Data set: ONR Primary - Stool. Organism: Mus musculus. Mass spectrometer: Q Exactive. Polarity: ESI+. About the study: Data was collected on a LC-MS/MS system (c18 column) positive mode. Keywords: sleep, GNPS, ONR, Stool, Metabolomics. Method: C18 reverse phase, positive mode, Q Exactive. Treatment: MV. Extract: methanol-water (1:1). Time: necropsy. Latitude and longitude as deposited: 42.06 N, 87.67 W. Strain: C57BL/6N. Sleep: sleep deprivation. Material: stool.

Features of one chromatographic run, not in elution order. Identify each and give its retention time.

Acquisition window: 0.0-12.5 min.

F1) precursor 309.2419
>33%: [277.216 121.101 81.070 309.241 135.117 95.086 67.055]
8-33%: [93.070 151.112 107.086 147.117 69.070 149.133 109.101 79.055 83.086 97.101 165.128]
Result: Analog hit: FA 18:3;O | [M+H]+ | delta +14.0157 | +CH2. Likely C19H32O3, observed as [M+H]+. Most simply one more CH2 (methylated form or homolog), position undetermined. The scaffold is a hypothesis. Retention 351 s.
Annotated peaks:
309.241 precursor
277.216 C18H29O2+ (CH4O lost)
165.128 C11H17O+ (C8H16O2 lost)
151.112 C10H15O+ (C9H18O2 lost)
149.133 C11H17+ (C8H16O3 lost)
147.117 C11H15+ (C8H18O3 lost)
135.117 C10H15+ (C9H18O3 lost)
121.101 C9H13+ (C10H20O3 lost)
109.101 C8H13+
107.086 C8H11+
97.101 C7H13+
95.086 C7H11+
93.070 C7H9+
83.086 C6H11+
81.070 C6H9+
79.055 C6H7+
69.070 C5H9+
67.055 C5H7+

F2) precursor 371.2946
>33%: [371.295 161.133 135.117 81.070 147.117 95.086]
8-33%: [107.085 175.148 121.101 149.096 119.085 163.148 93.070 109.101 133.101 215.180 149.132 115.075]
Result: Composition C25H39O2+; not identified further. Likely class: Steroids and steroid derivatives. (p = 1.00). Retention 362 s.
Annotated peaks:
371.295 precursor
215.180 C16H23+ (C9H16O2 lost)
175.148 C13H19+ (C12H20O2 lost)
163.148 C12H19+
161.133 C12H17+
149.132 C11H17+
149.096 C10H13O+
147.117 C11H15+
135.117 C10H15+
133.101 C10H13+
121.101 C9H13+
119.085 C9H11+
115.075 C6H11O2+
109.101 C8H13+
107.085 C8H11+
95.086 C7H11+
93.070 C7H9+
81.070 C6H9+

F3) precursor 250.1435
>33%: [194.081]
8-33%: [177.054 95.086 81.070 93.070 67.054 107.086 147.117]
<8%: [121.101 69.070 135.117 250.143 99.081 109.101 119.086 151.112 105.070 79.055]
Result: Composition C14H20NO3+; not identified further. (p = 1.00). Retention 339 s.
Annotated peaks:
250.143 precursor
194.081 C10H12NO3+ (C4H8 lost)
177.054 C10H9O3+ (C4H11N lost)
147.117 C11H15+ (C3H5NO3 lost)
135.117 C10H15+ (C4H5NO3 lost)
121.101 C9H13+ (C5H7NO3 lost)
119.086 C9H11+ (C5H9NO3 lost)
109.101 C8H13+ (C6H7NO3 lost)
107.086 C8H11+ (C6H9NO3 lost)
99.081 C6H11O+ (C8H9NO2 lost)
95.086 C7H11+ (C7H9NO3 lost)
93.070 C7H9+ (C7H11NO3 lost)
81.070 C6H9+ (C8H11NO3 lost)
69.070 C5H9+ (C9H11NO3 lost)
67.054 C5H7+ (C9H13NO3 lost)

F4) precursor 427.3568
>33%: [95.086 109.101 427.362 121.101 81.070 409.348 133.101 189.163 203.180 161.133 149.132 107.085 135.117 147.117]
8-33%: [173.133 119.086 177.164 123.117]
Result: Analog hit: 24(S)-hydroxycholesterol | CC(C)C(O)CCC(C)C1CCC2C3CC=C4CC(O)CCC4(C)C3CCC12C | [M+H-H2O]+ | delta +42.0106 | +C2H2O. Ion formula C29H47O2+. The formula is firmer than the structure. Retention 420 s.
Annotated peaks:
427.362 precursor
409.348 C29H45O+ (H2O lost)
203.180 C15H23+
189.163 C14H21+
177.164 C13H21+
173.133 C13H17+
161.133 C12H17+
149.132 C11H17+
147.117 C11H15+
135.117 C10H15+
133.101 C10H13+
123.117 C9H15+
121.101 C9H13+
119.086 C9H11+
109.101 C8H13+
107.085 C8H11+
95.086 C7H11+
81.070 C6H9+

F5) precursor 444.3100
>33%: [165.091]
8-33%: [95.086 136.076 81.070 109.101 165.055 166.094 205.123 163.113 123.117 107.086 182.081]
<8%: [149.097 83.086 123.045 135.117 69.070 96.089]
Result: Level 3: C27H41NO4 | [M+H]+ | FA 18:2 amide of tyrosine or isomer. (N-acyl amide). Retention 427 s.
Annotated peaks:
205.123 C13H17O2+
182.081 C9H12NO3+
165.091 C10H13O2+
165.055 C9H9O3+
163.113 C11H15O+
149.097 C10H13O+
136.076 C8H10NO+
135.117 C10H15+
123.117 C9H15+
123.045 C7H7O2+
109.101 C8H13+
95.086 C7H11+
83.086 C6H11+
81.070 C6H9+
69.070 C5H9+

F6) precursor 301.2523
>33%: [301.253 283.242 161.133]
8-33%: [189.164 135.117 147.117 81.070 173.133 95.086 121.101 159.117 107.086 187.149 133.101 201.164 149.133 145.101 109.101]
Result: Composition C21H33O+; not identified further. Likely class: Steroids and steroid derivatives. (p = 1.00). Retention 370 s.
Annotated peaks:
301.253 precursor
283.242 C21H31+ (H2O lost)
201.164 C15H21+ (C6H12O lost)
189.164 C14H21+ (C7H12O lost)
187.149 C14H19+ (C7H14O lost)
173.133 C13H17+ (C8H16O lost)
161.133 C12H17+ (C9H16O lost)
159.117 C12H15+ (C9H18O lost)
149.133 C11H17+ (C10H16O lost)
147.117 C11H15+ (C10H18O lost)
145.101 C11H13+ (C10H20O lost)
135.117 C10H15+ (C11H18O lost)
133.101 C10H13+ (C11H20O lost)
121.101 C9H13+ (C12H20O lost)
109.101 C8H13+ (C13H20O lost)
107.086 C8H11+ (C13H22O lost)
95.086 C7H11+
81.070 C6H9+

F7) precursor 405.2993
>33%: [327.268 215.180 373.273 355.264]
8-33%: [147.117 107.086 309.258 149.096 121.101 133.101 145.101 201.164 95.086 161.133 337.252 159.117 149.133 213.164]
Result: Likely formula C25H40O4 ([M+H]+, ion C25H41O4+). Likely class: Steroids and steroid derivatives. (p = 0.89). Retention 371 s.
Annotated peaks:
373.273 C24H37O3+ (CH4O lost)
355.264 C24H35O2+ (CH6O2 lost)
337.252 C24H33O+ (CH8O3 lost)
327.268 C23H35O+ (C2H6O3 lost)
309.258 C23H33+ (C2H8O4 lost)
215.180 C16H23+ (C9H18O4 lost)
213.164 C16H21+ (C9H20O4 lost)
201.164 C15H21+
161.133 C12H17+
159.117 C12H15+
149.133 C11H17+
149.096 C10H13O+
147.117 C11H15+
145.101 C11H13+
133.101 C10H13+
121.101 C9H13+
107.086 C8H11+
95.086 C7H11+
Candidates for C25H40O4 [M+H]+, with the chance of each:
COC(=O)CCC(C)C1CCC2C3CCC4CCCCC4(C)C3C(O)C(=O)C12C 0.08
COC1CCC2(C)C(CCC3C2CC(=O)C2(C)C(C(C)CCC(=O)O)CCC32)C1 0.05
methyl (3alpha)-3-hydroxy-12-oxocholan-24-oate, COC(=O)CCC(C)C1CCC2C3CCC4CC(O)CCC4(C)C3CC(=O)C12C 0.03
not listed 0.84

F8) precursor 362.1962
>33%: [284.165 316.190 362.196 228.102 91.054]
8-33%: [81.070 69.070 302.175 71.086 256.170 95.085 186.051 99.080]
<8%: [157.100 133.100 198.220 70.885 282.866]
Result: Likely formula C20H27NO5 ([M+H]+, ion C20H28NO5+). (p = 0.82). Retention 335 s.
Annotated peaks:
362.196 precursor
316.190 C19H26NO3+ (CH2O2 lost)
302.175 C18H24NO3+ (C2H4O2 lost)
284.165 C18H22NO2+ (C2H6O3 lost)
256.170 C17H22NO+ (C3H6O4 lost)
228.102 C14H14NO2+ (C6H14O3 lost)
157.100 C12H13+
133.100 C10H13+
99.080 C6H11O+
95.085 C7H11+
91.054 C7H7+
81.070 C6H9+
71.086 C5H11+
69.070 C5H9+
Candidates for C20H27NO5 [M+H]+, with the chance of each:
Varicidin B, CCC(C)C1NC(=O)C(=C(O)C2C(C(=O)O)C=CC3CCCCC32)C1=O 0.24
not listed 0.76

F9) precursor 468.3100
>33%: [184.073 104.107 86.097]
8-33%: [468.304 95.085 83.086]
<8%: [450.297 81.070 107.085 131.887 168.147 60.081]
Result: Level 3: LPC 14:0 | C22H46NO7P | [M+H]+. Retention 339 s.
Annotated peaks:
468.304 precursor
450.297 C22H45NO6P+ (H2O lost)
184.073 C5H15NO4P+
107.085 C8H11+
104.107 C5H14NO+
95.085 C7H11+
86.097 C5H12N+
83.086 C6H11+
81.070 C6H9+
60.081 C3H10N+

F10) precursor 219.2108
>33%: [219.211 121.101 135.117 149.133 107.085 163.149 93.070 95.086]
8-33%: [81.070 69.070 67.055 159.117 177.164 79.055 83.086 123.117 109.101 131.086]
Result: Composition C16H27+; not identified further. (p = 1.00). Retention 373 s.
Annotated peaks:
219.211 precursor
177.164 C13H21+ (C3H6 lost)
163.149 C12H19+ (C4H8 lost)
149.133 C11H17+ (C5H10 lost)
135.117 C10H15+ (C6H12 lost)
123.117 C9H15+ (C7H12 lost)
121.101 C9H13+ (C7H14 lost)
109.101 C8H13+ (C8H14 lost)
107.085 C8H11+ (C8H16 lost)
95.086 C7H11+ (C9H16 lost)
93.070 C7H9+ (C9H18 lost)
83.086 C6H11+ (C10H16 lost)
81.070 C6H9+ (C10H18 lost)
79.055 C6H7+ (C10H20 lost)
69.070 C5H9+ (C11H18 lost)
67.055 C5H7+ (C11H20 lost)

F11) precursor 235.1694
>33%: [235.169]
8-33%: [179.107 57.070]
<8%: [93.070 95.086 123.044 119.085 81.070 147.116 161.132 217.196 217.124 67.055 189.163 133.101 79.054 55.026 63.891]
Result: Composition C15H23O2+; not identified further. (p = 1.00). Retention 379 s.
Annotated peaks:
235.169 precursor
179.107 C11H15O2+ (C4H8 lost)
123.044 C7H7O2+ (C8H16 lost)
119.085 C9H11+ (C6H12O2 lost)
95.086 C7H11+ (C8H12O2 lost)
93.070 C7H9+ (C8H14O2 lost)
81.070 C6H9+ (C9H14O2 lost)
57.070 C4H9+ (C11H14O2 lost)

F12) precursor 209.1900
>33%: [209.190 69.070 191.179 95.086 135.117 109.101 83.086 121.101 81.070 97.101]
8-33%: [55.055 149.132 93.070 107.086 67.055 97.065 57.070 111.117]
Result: Composition C14H25O+; not identified further. Likely class: Fatty Acyls. (p = 1.00). Retention 418 s.
Annotated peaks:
209.190 precursor
191.179 C14H23+ (H2O lost)
149.132 C11H17+ (C3H8O lost)
135.117 C10H15+ (C4H10O lost)
121.101 C9H13+ (C5H12O lost)
111.117 C8H15+ (C6H10O lost)
109.101 C8H13+ (C6H12O lost)
107.086 C8H11+ (C6H14O lost)
97.101 C7H13+ (C7H12O lost)
97.065 C6H9O+ (C8H16 lost)
95.086 C7H11+ (C7H14O lost)
93.070 C7H9+ (C7H16O lost)
83.086 C6H11+ (C8H14O lost)
81.070 C6H9+ (C8H16O lost)
69.070 C5H9+ (C9H16O lost)
67.055 C5H7+ (C9H18O lost)
57.070 C4H9+ (C10H16O lost)
55.055 C4H7+ (C10H18O lost)

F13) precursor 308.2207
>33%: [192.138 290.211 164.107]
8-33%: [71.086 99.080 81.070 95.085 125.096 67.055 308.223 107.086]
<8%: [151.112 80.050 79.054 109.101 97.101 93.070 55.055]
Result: Composition C18H30NO3+; not identified further. (p = 0.99). Retention 365 s.
Annotated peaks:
308.223 precursor
290.211 C18H28NO2+ (H2O lost)
192.138 C12H18NO+ (C6H12O2 lost)
164.107 C10H14NO+ (C8H16O2 lost)
151.112 C10H15O+ (C8H15NO2 lost)
125.096 C8H13O+ (C10H17NO2 lost)
109.101 C8H13+ (C10H17NO3 lost)
107.086 C8H11+
99.080 C6H11O+
97.101 C7H13+
95.085 C7H11+
81.070 C6H9+
80.050 C5H6N+
79.054 C6H7+
71.086 C5H11+
67.055 C5H7+

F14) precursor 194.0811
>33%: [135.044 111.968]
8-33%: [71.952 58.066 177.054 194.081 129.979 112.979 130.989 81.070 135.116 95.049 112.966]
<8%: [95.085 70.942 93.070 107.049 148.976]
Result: Composition C10H12NO3+; not identified further. (p = 0.99). Retention 338 s.
Annotated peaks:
194.081 precursor
177.054 C10H9O3+ (NH3 lost)
135.044 C8H7O2+ (C2H5NO lost)
107.049 C7H7O+ (C3H5NO2 lost)
95.085 C7H11+ (C3HNO3 lost)
95.049 C6H7O+ (C4H5NO2 lost)
93.070 C7H9+ (C3H3NO3 lost)
81.070 C6H9+ (C4H3NO3 lost)
58.066 C3H8N+ (C7H4O3 lost)

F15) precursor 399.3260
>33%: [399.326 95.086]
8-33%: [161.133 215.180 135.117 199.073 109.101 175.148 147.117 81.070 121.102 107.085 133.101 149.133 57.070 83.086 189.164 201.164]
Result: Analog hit: ChenoDeoxyCholic acid | CC(CCC(=O)O)C1CCC2C3C(O)CC4CC(O)CCC4(C)C3CCC12C | [M+H-2H2O]+ | delta +42.0470 | +C3H6. Ion formula C27H43O2+. Treat the relationship as a lead only. Retention 402 s.
Annotated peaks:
399.326 precursor
215.180 C16H23+ (C11H20O2 lost)
201.164 C15H21+ (C12H22O2 lost)
189.164 C14H21+
175.148 C13H19+
161.133 C12H17+
149.133 C11H17+
147.117 C11H15+
135.117 C10H15+
133.101 C10H13+
121.102 C9H13+
109.101 C8H13+
107.085 C8H11+
95.086 C7H11+
83.086 C6H11+
81.070 C6H9+

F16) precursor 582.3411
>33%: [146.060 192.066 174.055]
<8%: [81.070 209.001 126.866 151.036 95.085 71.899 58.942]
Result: Composition C34H48NO7+; not identified further. Likely class: Steroids and steroid derivatives. (p = 0.98). Retention 337 s.
Annotated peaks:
192.066 C10H10NO3+
174.055 C10H8NO2+
146.060 C9H8NO+
95.085 C7H11+
81.070 C6H9+

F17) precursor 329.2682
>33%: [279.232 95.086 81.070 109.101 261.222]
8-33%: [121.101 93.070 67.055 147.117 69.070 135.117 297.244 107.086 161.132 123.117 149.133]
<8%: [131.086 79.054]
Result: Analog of 8-hydroxy-8-(3-octyloxiran-2-yl)octanoic acid (CCCCCCCCC1OC1C(O)CCCCCCC(=O)O); mass difference +14.0157, +CH2. Ion C19H37O4+, neutral C19H36O4. The formula is firmer than the structure. Retention 372 s.
Annotated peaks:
279.232 C18H31O2+ (CH6O2 lost)
261.222 C18H29O+ (CH8O3 lost)
161.132 C12H17+ (C7H20O4 lost)
149.133 C11H17+ (C8H20O4 lost)
147.117 C11H15+ (C8H22O4 lost)
135.117 C10H15+ (C9H22O4 lost)
131.086 C10H11+ (C9H26O4 lost)
123.117 C9H15+
121.101 C9H13+
109.101 C8H13+
107.086 C8H11+
95.086 C7H11+
93.070 C7H9+
81.070 C6H9+
79.054 C6H7+

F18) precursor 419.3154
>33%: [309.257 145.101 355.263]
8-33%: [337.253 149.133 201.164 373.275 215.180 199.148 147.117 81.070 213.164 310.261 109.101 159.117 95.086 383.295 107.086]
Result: Likely formula C26H42O4 ([M+H]+, ion C26H43O4+). Likely class: Steroids and steroid derivatives. (p = 0.97). Retention 404 s.
Annotated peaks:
383.295 C26H39O2+ (2 H2O lost)
373.275 C24H37O3+ (C2H6O lost)
355.263 C24H35O2+ (C2H8O2 lost)
337.253 C24H33O+ (C2H10O3 lost)
309.257 C23H33+ (C3H10O4 lost)
215.180 C16H23+
213.164 C16H21+
201.164 C15H21+
199.148 C15H19+
159.117 C12H15+
149.133 C11H17+
147.117 C11H15+
145.101 C11H13+
109.101 C8H13+
107.086 C8H11+
95.086 C7H11+
81.070 C6H9+
Candidates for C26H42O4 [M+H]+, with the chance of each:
CCOC(=O)CCC(C)C1CCC2C3CCC4CC(O)CCC4(C)C3CC(=O)C12C (in silico) 0.12
COC(=O)CCC(C)C1CCC2C3CCC4CC(OC)CCC4(C)C3CC(=O)C12C 0.04
not listed 0.84

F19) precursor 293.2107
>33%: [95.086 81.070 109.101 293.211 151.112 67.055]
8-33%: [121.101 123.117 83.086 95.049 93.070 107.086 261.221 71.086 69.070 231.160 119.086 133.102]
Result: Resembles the [M+H-H2O]+ spectrum of FA 18:2;O (m/z 279.2319); the precursor differs by +O -H2. That gives C18H29O3+. Reads as CH2 oxidized to a carbonyl. The scaffold is a hypothesis. Retention 426 s.
Annotated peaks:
293.211 precursor
151.112 C10H15O+ (C8H14O2 lost)
133.102 C10H13+ (C8H16O3 lost)
123.117 C9H15+ (C9H14O3 lost)
121.101 C9H13+ (C9H16O3 lost)
119.086 C9H11+ (C9H18O3 lost)
109.101 C8H13+ (C10H16O3 lost)
107.086 C8H11+ (C10H18O3 lost)
95.086 C7H11+ (C11H18O3 lost)
95.049 C6H7O+ (C12H22O2 lost)
93.070 C7H9+
83.086 C6H11+
81.070 C6H9+
71.086 C5H11+
69.070 C5H9+
67.055 C5H7+

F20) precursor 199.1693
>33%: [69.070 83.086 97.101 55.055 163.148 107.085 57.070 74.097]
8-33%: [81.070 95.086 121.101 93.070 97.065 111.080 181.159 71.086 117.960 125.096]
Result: Composition C12H23O2+; not identified further. (p = 1.00). Retention 417 s.
Annotated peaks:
181.159 C12H21O+ (H2O lost)
163.148 C12H19+ (2 H2O lost)
125.096 C8H13O+ (C4H10O lost)
121.101 C9H13+ (C3H10O2 lost)
111.080 C7H11O+ (C5H12O lost)
107.085 C8H11+ (C4H12O2 lost)
97.101 C7H13+ (C5H10O2 lost)
97.065 C6H9O+ (C6H14O lost)
95.086 C7H11+ (C5H12O2 lost)
93.070 C7H9+ (C5H14O2 lost)
83.086 C6H11+ (C6H12O2 lost)
81.070 C6H9+ (C6H14O2 lost)
71.086 C5H11+ (C7H12O2 lost)
69.070 C5H9+ (C7H14O2 lost)
57.070 C4H9+ (C8H14O2 lost)
55.055 C4H7+ (C8H16O2 lost)
Candidates, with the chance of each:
5-Dodecanolide, CCCCCCCC1CCCC(=O)O1 as [M+H]+ 0.30
3-hydroxylauric acid, CCCCCCCCCC(O)CC(=O)O as [M+H-H2O]+ 0.03
not listed 0.67

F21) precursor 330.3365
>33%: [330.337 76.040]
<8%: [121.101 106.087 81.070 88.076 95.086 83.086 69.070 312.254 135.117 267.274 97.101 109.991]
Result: Composition C20H44NO2+; not identified further. (p = 0.92). Retention 385 s.
Annotated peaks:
330.337 precursor
135.117 C10H15+ (C10H29NO2 lost)
121.101 C9H13+
97.101 C7H13+
95.086 C7H11+
83.086 C6H11+
81.070 C6H9+
69.070 C5H9+

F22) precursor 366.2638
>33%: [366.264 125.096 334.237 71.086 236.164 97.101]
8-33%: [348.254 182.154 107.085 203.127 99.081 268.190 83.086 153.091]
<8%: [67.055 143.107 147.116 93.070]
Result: Composition C21H36NO4+; not identified further. (p = 0.98). Retention 405 s.
Annotated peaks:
366.264 precursor
348.254 C21H34NO3+ (H2O lost)
334.237 C20H32NO3+ (CH4O lost)
268.190 C15H26NO3+ (C6H10O lost)
236.164 C14H22NO2+ (C7H14O2 lost)
203.127 C10H19O4+ (C11H17N lost)
182.154 C11H20NO+ (C10H16O3 lost)
153.091 C9H13O2+
147.116 C11H15+
143.107 C8H15O2+
125.096 C8H13O+
107.085 C8H11+
99.081 C6H11O+
97.101 C7H13+
93.070 C7H9+
83.086 C6H11+
71.086 C5H11+
67.055 C5H7+

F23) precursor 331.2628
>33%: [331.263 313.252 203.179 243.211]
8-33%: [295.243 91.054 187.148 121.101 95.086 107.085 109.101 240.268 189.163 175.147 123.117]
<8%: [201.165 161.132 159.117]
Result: Composition C22H35O2+; not identified further. (p = 0.99). Retention 422 s.
Annotated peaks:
331.263 precursor
313.252 C22H33O+ (H2O lost)
295.243 C22H31+ (2 H2O lost)
243.211 C18H27+ (C4H8O2 lost)
203.179 C15H23+ (C7H12O2 lost)
189.163 C14H21+ (C8H14O2 lost)
187.148 C14H19+ (C8H16O2 lost)
175.147 C13H19+ (C9H16O2 lost)
161.132 C12H17+ (C10H18O2 lost)
159.117 C12H15+ (C10H20O2 lost)
123.117 C9H15+
121.101 C9H13+
109.101 C8H13+
107.085 C8H11+
95.086 C7H11+
91.054 C7H7+

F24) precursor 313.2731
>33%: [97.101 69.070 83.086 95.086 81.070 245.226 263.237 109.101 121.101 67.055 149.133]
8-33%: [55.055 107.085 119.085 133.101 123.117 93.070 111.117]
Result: Composition C19H37O3+; not identified further. Likely class: Fatty Acyls. (p = 1.00). Retention 360 s.
Annotated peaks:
263.237 C18H31O+ (CH6O2 lost)
245.226 C18H29+ (CH8O3 lost)
149.133 C11H17+ (C8H20O3 lost)
133.101 C10H13+ (C9H24O3 lost)
123.117 C9H15+ (C10H22O3 lost)
121.101 C9H13+ (C10H24O3 lost)
119.085 C9H11+ (C10H26O3 lost)
111.117 C8H15+
109.101 C8H13+
107.085 C8H11+
97.101 C7H13+
95.086 C7H11+
93.070 C7H9+
83.086 C6H11+
81.070 C6H9+
69.070 C5H9+
67.055 C5H7+
55.055 C4H7+

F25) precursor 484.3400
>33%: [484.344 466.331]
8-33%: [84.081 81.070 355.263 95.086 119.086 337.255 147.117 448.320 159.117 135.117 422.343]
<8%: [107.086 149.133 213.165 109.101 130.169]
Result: Composition C30H46NO4+; not identified further. (p = 0.98). Retention 428 s.
Annotated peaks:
484.344 precursor
466.331 C30H44NO3+ (H2O lost)
448.320 C30H42NO2+ (2 H2O lost)
422.343 C29H44NO+ (CH2O3 lost)
355.263 C24H35O2+ (C6H11NO2 lost)
213.165 C16H21+
159.117 C12H15+
149.133 C11H17+
147.117 C11H15+
135.117 C10H15+
119.086 C9H11+
109.101 C8H13+
107.086 C8H11+
95.086 C7H11+
84.081 C5H10N+
81.070 C6H9+

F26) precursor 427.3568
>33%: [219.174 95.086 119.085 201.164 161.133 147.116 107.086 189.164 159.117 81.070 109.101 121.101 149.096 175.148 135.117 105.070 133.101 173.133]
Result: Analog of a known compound (CC(=CCCC(C)C1CCC2(C)C3=CCC4C(C)(C)C(=O)CCC4(C)C3CCC12C)C(=O)O); mass difference -27.9949, -CO. Ion C29H47O2+, neutral C29H46O2. The link is tentative. Retention 353 s.
Annotated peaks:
219.174 C15H23O+
201.164 C15H21+
189.164 C14H21+
175.148 C13H19+
173.133 C13H17+
161.133 C12H17+
159.117 C12H15+
149.096 C10H13O+
147.116 C11H15+
135.117 C10H15+
133.101 C10H13+
121.101 C9H13+
119.085 C9H11+
109.101 C8H13+
107.086 C8H11+
105.070 C8H9+
95.086 C7H11+
81.070 C6H9+

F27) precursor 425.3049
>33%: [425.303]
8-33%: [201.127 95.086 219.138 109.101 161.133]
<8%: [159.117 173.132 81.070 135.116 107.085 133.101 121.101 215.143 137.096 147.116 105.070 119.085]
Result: Composition C28H41O3+; not identified further. (p = 1.00). Retention 355 s.
Annotated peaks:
425.303 precursor
219.138 C14H19O2+
215.143 C15H19O+
201.127 C14H17O+
173.132 C13H17+
161.133 C12H17+
159.117 C12H15+
147.116 C11H15+
137.096 C9H13O+
135.116 C10H15+
133.101 C10H13+
121.101 C9H13+
119.085 C9H11+
109.101 C8H13+
107.085 C8H11+
105.070 C8H9+
95.086 C7H11+
81.070 C6H9+
